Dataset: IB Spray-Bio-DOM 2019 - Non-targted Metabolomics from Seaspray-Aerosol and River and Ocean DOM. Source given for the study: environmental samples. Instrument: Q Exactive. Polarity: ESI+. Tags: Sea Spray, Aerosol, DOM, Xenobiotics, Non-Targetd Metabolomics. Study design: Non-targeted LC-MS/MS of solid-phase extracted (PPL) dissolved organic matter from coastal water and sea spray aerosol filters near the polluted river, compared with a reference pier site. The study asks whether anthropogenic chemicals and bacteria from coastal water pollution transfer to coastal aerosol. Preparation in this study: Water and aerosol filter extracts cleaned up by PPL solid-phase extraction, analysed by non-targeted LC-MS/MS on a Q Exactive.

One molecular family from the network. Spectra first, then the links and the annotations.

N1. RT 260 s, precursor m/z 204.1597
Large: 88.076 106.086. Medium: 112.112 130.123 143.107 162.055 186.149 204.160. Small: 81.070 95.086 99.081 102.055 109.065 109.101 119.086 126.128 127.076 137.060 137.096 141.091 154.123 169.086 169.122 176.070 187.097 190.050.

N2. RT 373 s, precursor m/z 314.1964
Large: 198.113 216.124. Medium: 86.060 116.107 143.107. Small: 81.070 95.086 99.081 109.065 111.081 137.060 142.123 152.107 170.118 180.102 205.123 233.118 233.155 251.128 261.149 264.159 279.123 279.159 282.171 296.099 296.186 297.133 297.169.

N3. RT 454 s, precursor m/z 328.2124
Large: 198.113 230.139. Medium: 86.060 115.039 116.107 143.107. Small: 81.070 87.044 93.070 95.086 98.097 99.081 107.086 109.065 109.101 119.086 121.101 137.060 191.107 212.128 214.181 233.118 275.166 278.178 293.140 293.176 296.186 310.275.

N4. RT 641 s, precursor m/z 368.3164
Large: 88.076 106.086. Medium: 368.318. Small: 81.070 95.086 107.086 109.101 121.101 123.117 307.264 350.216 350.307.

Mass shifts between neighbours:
N4 - N1: 164.157 (+C12H20)
N2 - N1: 110.037 (+C6H6O2)
N3 - N2: 14.016 (+CH2)

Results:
N4: [M+H]+ of FA 18:2 amide of diethanolamine, C22H41NO3. (p = 0.97)
N1: C10H22NO3+; most likely C10H21NO3 as [M+H]+. No structure assigned.
N2: Ion formula C16H28NO5+; adduct and structure open.
N3: Ion formula C17H30NO5+; adduct and structure open.
